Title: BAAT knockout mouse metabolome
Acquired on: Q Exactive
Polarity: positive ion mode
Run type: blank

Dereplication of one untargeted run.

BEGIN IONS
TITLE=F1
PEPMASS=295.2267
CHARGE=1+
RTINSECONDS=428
95.0490 100 C6H7O+
277.2156 83 C18H29O2+ (H2O lost)
295.2264 76 C18H31O3+ precursor
81.0698 74 C6H9+
99.0440 66 C5H7O2+
57.0701 60 C4H9+
95.0854 50 C7H11+
93.0698 46 C7H9+
67.0543 40 C5H7+
71.0491 40 C4H7O+
69.0698 36 C5H9+
55.0544 32 C4H7+
121.1010 26 C9H13+
107.0854 26 C8H11+
END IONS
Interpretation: Composition C18H31O3+; not identified further.

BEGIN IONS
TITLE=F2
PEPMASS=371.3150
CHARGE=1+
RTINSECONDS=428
147.0651 100 C6H11O4+
129.0545 74 C6H9O3+
101.0596 73 C5H9O2+
111.0440 48 C6H7O2+
57.0701 33 C4H9+ from *CCCC
71.0855 33 C5H11+
55.0544 30 C4H7+
83.0491 24 C5H7O+
326.3403 8
59.0493 6
69.0447 5
81.0697 5
END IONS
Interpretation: [M+H]+, C22H42O4, CCCCC(CC)COC(=O)CCCCC(=O)OCC(CC)CCCC, Di(2-ethylhexyl) adipate [level 2] Regioisomers cannot be ruled out by MS2.

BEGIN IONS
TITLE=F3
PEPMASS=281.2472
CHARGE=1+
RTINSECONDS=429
95.0854 100 C7H11+
81.0698 91 C6H9+
281.2468 82 C18H33O2+ precursor
57.0701 58 C4H9+
109.1011 56 C8H13+
67.0542 50 C5H7+
71.0491 37 C4H7O+
99.0440 31 C5H7O2+
69.0699 30 C5H9+
85.0647 30 C5H9O+
71.0855 29 C5H11+
83.0854 28 C6H11+
263.2362 26 C18H31O+ (H2O lost)
93.0698 25 C7H9+
END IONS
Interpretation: Composition C18H33O2+; not identified further.

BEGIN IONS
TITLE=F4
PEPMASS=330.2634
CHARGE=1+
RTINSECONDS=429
295.2263 100 C18H31O3+ (H2O + NH3 lost)
81.0699 51 C6H9+
277.2159 50 C18H29O2+ (2 H2O + NH3 lost)
95.0491 48 C6H7O+
95.0853 42 C7H11+
57.0700 41 C4H9+
67.0543 31 C5H7+
69.0699 26 C5H9+
109.1012 26 C8H13+
71.0855 25 C5H11+
93.0698 24 C7H9+
79.0542 20 C6H7+
55.0546 19 C4H7+
71.0491 18 C4H7O+
END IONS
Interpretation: Ion C18H36NO4+, likely [M+NH4]+ of C18H32O4; structure open.

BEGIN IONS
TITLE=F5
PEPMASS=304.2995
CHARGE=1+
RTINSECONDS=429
91.0542 100 C7H7+
304.2994 99 C21H38N+ precursor
58.0653 35 C3H8N+
212.2371 23 C14H30N+ (C7H8 lost)
END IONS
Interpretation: Benzododecinium, C21H38N, [M]+, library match (level 2). SMILES CCCCCCCCCCCC[N+](C)(C)Cc1ccccc1 Chain, branch and double-bond positions are not determined.

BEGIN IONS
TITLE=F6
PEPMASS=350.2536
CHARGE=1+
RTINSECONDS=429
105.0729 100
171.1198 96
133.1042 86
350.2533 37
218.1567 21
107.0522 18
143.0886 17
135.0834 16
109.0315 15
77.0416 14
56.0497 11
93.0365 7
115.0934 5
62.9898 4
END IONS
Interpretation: Unknown.

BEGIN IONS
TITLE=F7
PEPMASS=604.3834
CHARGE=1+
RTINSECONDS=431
177.1272 100 C12H17O+
263.1637 46 C16H23O3+
207.1013 37 C12H15O3+
87.0439 32 C4H7O2+
121.0647 29 C8H9O+
163.0751 20 C10H11O2+
161.0960 12 C11H13O+
219.1377 9 C14H19O2+
END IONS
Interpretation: [M+NH4]+ of C34H50O8: Cc1cc(CCC(=O)OCCOCCOCCOC(=O)CCc2cc(C)c(O)c(C(C)(C)C)c2)cc(C(C)(C)C)c1O, or an isomer much like it.
Structure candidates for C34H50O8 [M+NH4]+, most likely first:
- Cc1cc(CCC(=O)OCCOCCOCCOC(=O)CCc2cc(C)c(O)c(C(C)(C)C)c2)cc(C(C)(C)C)c1O, p=0.48
- none of these, p=0.52

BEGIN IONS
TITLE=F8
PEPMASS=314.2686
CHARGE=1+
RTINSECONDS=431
279.2314 100 C18H31O2+ (H2O + NH3 lost)
95.0491 36 C6H7O+
95.0855 23 C7H11+
81.0698 21 C6H9+
57.0701 16 C4H9+
297.2424 13 C18H33O3+ (NH3 lost)
67.0543 13 C5H7+
109.1012 11 C8H13+
93.0698 9 C7H9+
71.0491 8 C4H7O+
71.0855 8 C5H11+
69.0699 8 C5H9+
85.0646 7 C5H9O+
221.1898 7 C15H25O+ (C3H11NO2 lost)
END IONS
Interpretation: Composition C18H36NO3+; not identified further.

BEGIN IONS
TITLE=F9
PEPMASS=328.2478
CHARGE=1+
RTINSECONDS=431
95.0490 100 C6H7O+
293.2107 91 C18H29O3+ (H2O + NH3 lost)
74.0600 64
151.0751 62 C9H11O2+
57.0700 52 C4H9+
81.0333 40 C5H5O+
179.1433 38 C12H19O+
275.2007 32 C18H27O2+ (2 H2O + NH3 lost)
235.1691 28 C15H23O2+ (C3H11NO2 lost)
81.0698 27 C6H9+
95.0853 25 C7H11+
96.0806 21
69.0698 19 C5H9+
99.0438 19 C5H7O2+
END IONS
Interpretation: Composition C18H34NO4+; not identified further.

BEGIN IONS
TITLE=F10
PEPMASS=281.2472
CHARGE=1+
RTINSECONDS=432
95.0854 100 C7H11+
81.0698 85 C6H9+
281.2468 75 C18H33O2+ precursor
57.0700 56 C4H9+
109.1011 55 C8H13+
67.0542 52 C5H7+
71.0491 38 C4H7O+
93.0697 31 C7H9+
83.0854 30 C6H11+
99.0439 27 C5H7O2+
55.0544 26 C4H7+
85.0647 26 C5H9O+
69.0698 26 C5H9+
71.0855 25 C5H11+
END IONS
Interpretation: Composition C18H33O2+; not identified further.

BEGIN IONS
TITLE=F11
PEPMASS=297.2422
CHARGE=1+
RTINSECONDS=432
279.2314 100 C18H31O2+ (H2O lost)
95.0491 64 C6H7O+
81.0698 44 C6H9+
95.0854 42 C7H11+
57.0701 28 C4H9+
67.0542 26 C5H7+
93.0698 19 C7H9+
109.1012 19 C8H13+
69.0699 17 C5H9+
71.0490 16 C4H7O+
79.0541 16 C6H7+
221.1896 16 C15H25O+ (C3H8O2 lost)
55.0545 16 C4H7+
107.0854 14 C8H11+
END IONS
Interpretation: Composition C18H33O3+; not identified further.

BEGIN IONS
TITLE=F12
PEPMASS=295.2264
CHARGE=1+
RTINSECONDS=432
95.0490 100 C6H7O+
295.2259 76 C18H31O3+ precursor
99.0439 73 C5H7O2+
277.2155 71 C18H29O2+ (H2O lost)
57.0701 67 C4H9+
81.0698 62 C6H9+
67.0542 47 C5H7+
95.0854 45 C7H11+
93.0698 38 C7H9+
55.0545 34 C4H7+
71.0491 30 C4H7O+
79.0541 28 C6H7+
69.0699 26 C5H9+
109.1012 26 C8H13+
END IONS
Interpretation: Composition C18H31O3+; not identified further.

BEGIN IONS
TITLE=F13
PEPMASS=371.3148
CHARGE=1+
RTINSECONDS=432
147.0651 100 C6H11O4+
129.0545 68 C6H9O3+
101.0597 64 C5H9O2+
111.0440 42 C6H7O2+
57.0701 30 C4H9+ from *CCCC
71.0855 25 C5H11+
55.0545 22 C4H7+
83.0491 18 C5H7O+
326.3407 6
69.0450 5
59.0495 4 C3H7O+
END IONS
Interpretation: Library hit: Di(2-ethylhexyl) adipate; C22H42O4; [M+H]+; CCCCC(CC)COC(=O)CCCCC(=O)OCC(CC)CCCC.

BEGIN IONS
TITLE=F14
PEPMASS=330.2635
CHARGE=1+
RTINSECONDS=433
295.2264 100 C18H31O3+ (H2O + NH3 lost)
277.2158 74 C18H29O2+ (2 H2O + NH3 lost)
189.1119 45 C9H17O4+
81.0698 44 C6H9+
57.0701 42 C4H9+
95.0854 41 C7H11+
95.0491 39 C6H7O+
97.1011 37 C7H13+
55.0544 35 C4H7+
125.0959 33 C8H13O+
67.0543 31 C5H7+
83.0853 29 C6H11+
93.0698 28 C7H9+
107.0855 27 C8H11+
END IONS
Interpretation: Ion C18H36NO4+, likely [M+NH4]+ of C18H32O4; structure open.

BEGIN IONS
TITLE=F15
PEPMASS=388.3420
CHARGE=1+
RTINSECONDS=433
147.0651 100 C6H11O4+
129.0545 71 C6H9O3+
101.0597 59 C5H9O2+
111.0440 42 C6H7O2+
71.0855 31 C5H11+
57.0701 28 C4H9+ from *CCCC
55.0544 20 C4H7+
83.0491 15 C5H7O+
105.0699 11 C8H9+
241.1793 9
259.1902 8 C14H27O4+ from *OC(=O)CCCCC(=O)OCC(CC)CCCC
96.9951 7
106.0732 4
END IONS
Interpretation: C22H42O4, seen as [M+NH4]+; assigned to Di(2-ethylhexyl) adipate, CCCCC(CC)COC(=O)CCCCC(=O)OCC(CC)CCCC.
Structure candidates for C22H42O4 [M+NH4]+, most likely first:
- Di(2-ethylhexyl) adipate, CCCCC(CC)COC(=O)CCCCC(=O)OCC(CC)CCCC, p=0.91
- none of these, p=0.09

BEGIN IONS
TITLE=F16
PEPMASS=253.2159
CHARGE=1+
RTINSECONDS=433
81.0698 100 C6H9+
95.0855 83 C7H11+
57.0701 70 C4H9+
67.0543 64 C5H7+
253.2157 56 C16H29O2+ precursor
93.0699 34 C7H9+
109.1011 32 C8H13+
69.0699 28 C5H9+
135.1168 27 C10H15+
121.1010 27 C9H13+
79.0541 25 C6H7+
71.0491 25 C4H7O+
71.0855 25 C5H11+
85.0647 24 C5H9O+
END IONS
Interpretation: Composition C16H29O2+; not identified further.

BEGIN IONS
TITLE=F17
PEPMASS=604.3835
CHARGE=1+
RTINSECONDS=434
177.1272 100 C12H17O+
263.1638 53 C16H23O3+
207.1013 38 C12H15O3+
87.0440 28 C4H7O2+
121.0647 28 C8H9O+
163.0752 18 C10H11O2+
161.0958 13 C11H13O+
219.1379 9 C14H19O2+
END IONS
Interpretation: [M+NH4]+ of C34H50O8: Cc1cc(CCC(=O)OCCOCCOCCOC(=O)CCc2cc(C)c(O)c(C(C)(C)C)c2)cc(C(C)(C)C)c1O, or an isomer much like it. Class: Benzene and substituted derivatives.
Structure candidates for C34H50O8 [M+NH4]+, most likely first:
- Cc1cc(CCC(=O)OCCOCCOCCOC(=O)CCc2cc(C)c(O)c(C(C)(C)C)c2)cc(C(C)(C)C)c1O, p=0.48
- none of these, p=0.52

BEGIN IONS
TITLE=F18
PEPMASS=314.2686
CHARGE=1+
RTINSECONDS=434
279.2315 100 C18H31O2+ (H2O + NH3 lost)
95.0491 34 C6H7O+
95.0854 22 C7H11+
81.0698 21 C6H9+
57.0701 16 C4H9+
297.2419 13 C18H33O3+ (NH3 lost)
67.0542 12 C5H7+
71.0491 11 C4H7O+
93.0698 10 C7H9+
109.1011 9 C8H13+
221.1898 9 C15H25O+ (C3H11NO2 lost)
85.0647 8 C5H9O+
69.0698 8 C5H9+
71.0854 8 C5H11+
END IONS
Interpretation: Composition C18H36NO3+; not identified further.

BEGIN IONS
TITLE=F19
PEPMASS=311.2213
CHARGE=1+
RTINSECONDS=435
293.2108 100 C18H29O3+ (H2O lost)
95.0491 86 C6H7O+
57.0700 79 C4H9+
270.2797 78
81.0698 69 C6H9+
81.0334 66 C5H5O+
95.0854 59 C7H11+
275.2001 50 C18H27O2+ (2 H2O lost)
99.0440 50 C5H7O2+
79.0541 43 C6H7+
67.0542 42 C5H7+
55.0544 40 C4H7+
69.0699 39 C5H9+
71.0856 38 C5H11+
END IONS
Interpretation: Composition C18H31O4+; not identified further.

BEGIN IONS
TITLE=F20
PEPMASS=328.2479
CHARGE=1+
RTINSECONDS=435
95.0491 100 C6H7O+
293.2107 84 C18H29O3+ (H2O + NH3 lost)
74.0600 59
151.0753 48 C9H11O2+
57.0701 42 C4H9+
81.0334 38 C5H5O+
275.1996 33 C18H27O2+ (2 H2O + NH3 lost)
179.1429 31 C12H19O+
235.1688 27 C15H23O2+ (C3H11NO2 lost)
71.0855 24 C5H11+
81.0697 22 C6H9+
95.0854 22 C7H11+
251.1994 18 C16H27O2+ (C2H7NO2 lost)
193.1582 16 C13H21O+
END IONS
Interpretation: Composition C18H34NO4+; not identified further.

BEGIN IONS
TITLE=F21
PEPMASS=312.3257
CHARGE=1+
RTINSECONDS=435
312.3257 100 C20H42NO+ precursor
74.0600 23 C3H8NO+
57.0701 17 C4H9+
71.0854 9 C5H11+
81.0698 7 C6H9+
95.0855 6 C7H11+
67.0542 4 C5H7+
60.0446 4 C2H6NO+
69.0699 3 C5H9+
55.0544 3 C4H7+
270.3161 3 C18H40N+ (C2H2O lost)
71.0492 3 C4H7O+
271.2823 3
294.2151 3
END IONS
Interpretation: Ion C20H42NO+, likely [M+H]+ of C20H41NO; structure open.

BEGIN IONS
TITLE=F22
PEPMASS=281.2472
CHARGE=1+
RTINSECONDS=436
95.0854 100 C7H11+
81.0698 85 C6H9+
281.2470 85 C18H33O2+ precursor
109.1011 52 C8H13+
67.0543 51 C5H7+
57.0701 48 C4H9+
71.0491 38 C4H7O+
85.0647 33 C5H9O+
83.0854 32 C6H11+
71.0854 30 C5H11+
99.0441 30 C5H7O2+
69.0699 29 C5H9+
107.0854 27 C8H11+
55.0544 26 C4H7+
END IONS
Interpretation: Composition C18H33O2+; not identified further.

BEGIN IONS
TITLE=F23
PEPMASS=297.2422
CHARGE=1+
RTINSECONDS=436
279.2314 100 C18H31O2+ (H2O lost)
95.0490 51 C6H7O+
81.0698 36 C6H9+
95.0854 31 C7H11+
67.0542 24 C5H7+
57.0700 22 C4H9+
93.0698 17 C7H9+
221.1895 16 C15H25O+ (C3H8O2 lost)
109.1011 16 C8H13+
55.0544 15 C4H7+
69.0699 15 C5H9+
71.0491 13 C4H7O+
109.0648 12 C7H9O+
121.1010 12 C9H13+
END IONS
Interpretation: Composition C18H33O3+; not identified further.

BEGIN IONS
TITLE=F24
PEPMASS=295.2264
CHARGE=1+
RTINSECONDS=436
95.0490 100 C6H7O+
295.2263 89 C18H31O3+ precursor
99.0440 76 C5H7O2+
81.0698 72 C6H9+
277.2157 68 C18H29O2+ (H2O lost)
57.0701 58 C4H9+
95.0854 57 C7H11+
67.0542 47 C5H7+
55.0545 41 C4H7+
93.0699 39 C7H9+
69.0699 38 C5H9+
71.0491 35 C4H7O+
79.0542 33 C6H7+
109.1011 28 C8H13+
END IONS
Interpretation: Composition C18H31O3+; not identified further.

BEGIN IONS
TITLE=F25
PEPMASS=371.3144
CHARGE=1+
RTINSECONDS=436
147.0651 100 C6H11O4+
129.0545 78 C6H9O3+
101.0597 75 C5H9O2+
111.0440 46 C6H7O2+
71.0855 34 C5H11+
57.0701 30 C4H9+ from *CCCC
55.0545 29 C4H7+
83.0490 23 C5H7O+
59.0493 7
END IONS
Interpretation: Neutral formula C22H42O4 ([M+H]+); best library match Di(2-ethylhexyl) adipate, SMILES CCCCC(CC)COC(=O)CCCCC(=O)OCC(CC)CCCC.

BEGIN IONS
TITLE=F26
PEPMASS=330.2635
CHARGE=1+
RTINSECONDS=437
295.2260 100 C18H31O3+ (H2O + NH3 lost)
277.2160 48 C18H29O2+ (2 H2O + NH3 lost)
81.0699 45 C6H9+
95.0855 43 C7H11+
95.0490 40 C6H7O+
57.0701 35 C4H9+
67.0543 32 C5H7+
93.0696 26 C7H9+
71.0491 20 C4H7O+
121.1011 20 C9H13+
85.0283 20 C4H5O2+
69.0699 20 C5H9+
55.0544 17 C4H7+
111.0804 16 C7H11O+
END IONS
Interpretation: Composition C18H36NO4+; not identified further.

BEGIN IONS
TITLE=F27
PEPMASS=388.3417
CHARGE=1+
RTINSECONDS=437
147.0650 100 C6H11O4+
129.0545 76 C6H9O3+
101.0596 64 C5H9O2+
111.0439 43 C6H7O2+
71.0855 34 C5H11+
57.0701 34 C4H9+ from *CCCC
55.0544 23 C4H7+
83.0490 22 C5H7O+
241.1792 10
259.1901 8 C14H27O4+ from *OC(=O)CCCCC(=O)OCC(CC)CCCC
175.0151 6
96.9950 5
END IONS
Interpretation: C22H42O4, seen as [M+NH4]+; assigned to Di(2-ethylhexyl) adipate, CCCCC(CC)COC(=O)CCCCC(=O)OCC(CC)CCCC.
Structure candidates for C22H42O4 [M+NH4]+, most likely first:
- Di(2-ethylhexyl) adipate, CCCCC(CC)COC(=O)CCCCC(=O)OCC(CC)CCCC, p=0.90
- none of these, p=0.10

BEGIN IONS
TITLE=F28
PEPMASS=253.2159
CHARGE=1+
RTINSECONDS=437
81.0699 100 C6H9+
57.0701 86 C4H9+
253.2156 86 C16H29O2+ precursor
95.0855 75 C7H11+
67.0543 63 C5H7+
109.1013 46 C8H13+
97.0648 45 C6H9O+
93.0698 36 C7H9+
69.0699 30 C5H9+
83.0855 30 C6H11+
55.0545 28 C4H7+
217.1949 28 C16H25+ (2 H2O lost)
79.0541 26 C6H7+
107.0855 25 C8H11+
END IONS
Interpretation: Composition C16H29O2+; not identified further.

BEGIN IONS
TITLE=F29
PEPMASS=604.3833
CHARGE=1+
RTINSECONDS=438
177.1272 100 C12H17O+
263.1637 55 C16H23O3+
207.1016 40 C12H15O3+
87.0440 32 C4H7O2+
121.0648 28 C8H9O+
163.0752 17 C10H11O2+
161.0960 13 C11H13O+
219.1369 11 C14H19O2+
475.2303 4 C26H35O8+
END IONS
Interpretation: [M+NH4]+ of C34H50O8: Cc1cc(CCC(=O)OCCOCCOCCOC(=O)CCc2cc(C)c(O)c(C(C)(C)C)c2)cc(C(C)(C)C)c1O, or an isomer much like it. Class: Benzene and substituted derivatives.
Structure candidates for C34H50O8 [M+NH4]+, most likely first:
- Cc1cc(CCC(=O)OCCOCCOCCOC(=O)CCc2cc(C)c(O)c(C(C)(C)C)c2)cc(C(C)(C)C)c1O, p=0.48
- none of these, p=0.52

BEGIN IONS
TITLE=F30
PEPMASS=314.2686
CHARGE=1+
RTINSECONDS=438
279.2314 100 C18H31O2+ (H2O + NH3 lost)
95.0490 31 C6H7O+
95.0854 19 C7H11+
81.0698 19 C6H9+
297.2419 15 C18H33O3+ (NH3 lost)
57.0700 14 C4H9+
67.0542 11 C5H7+
71.0854 9 C5H11+
71.0491 9 C4H7O+
109.1012 9 C8H13+
93.0698 8 C7H9+
221.1896 8 C15H25O+ (C3H11NO2 lost)
85.0647 8 C5H9O+
121.1010 7 C9H13+
END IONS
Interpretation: Composition C18H36NO3+; not identified further.

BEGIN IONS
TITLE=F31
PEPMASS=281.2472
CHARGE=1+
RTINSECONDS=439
95.0854 100 C7H11+
81.0698 89 C6H9+
281.2468 75 C18H33O2+ precursor
109.1011 51 C8H13+
57.0700 46 C4H9+
67.0542 42 C5H7+
71.0491 34 C4H7O+
83.0854 31 C6H11+
71.0855 28 C5H11+
55.0544 24 C4H7+
69.0699 24 C5H9+
85.0647 23 C5H9O+
99.0440 22 C5H7O2+
93.0698 22 C7H9+
END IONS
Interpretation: Composition C18H33O2+; not identified further.

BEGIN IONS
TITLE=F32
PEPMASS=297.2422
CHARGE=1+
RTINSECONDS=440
279.2314 100 C18H31O2+ (H2O lost)
95.0490 57 C6H7O+
95.0854 36 C7H11+
81.0698 30 C6H9+
67.0543 25 C5H7+
57.0701 24 C4H9+
93.0698 18 C7H9+
69.0698 18 C5H9+
221.1897 15 C15H25O+ (C3H8O2 lost)
79.0541 14 C6H7+
55.0545 14 C4H7+
109.1010 14 C8H13+
71.0854 14 C5H11+
71.0491 14 C4H7O+
END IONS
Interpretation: Composition C18H33O3+; not identified further.

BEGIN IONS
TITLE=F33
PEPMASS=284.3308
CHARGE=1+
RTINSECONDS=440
284.3304 100 C19H42N+ precursor
60.0809 19
57.0701 9 C4H9+
95.0854 5
81.0697 4
149.0594 3
55.0545 3 C4H7+
109.1010 2
69.0698 2 C5H9+
83.0852 2 C6H11+
67.0542 2
85.1010 2 C6H13+
74.0598 2
97.1009 2 C7H13+
END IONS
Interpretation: Composition C19H42N+; not identified further.
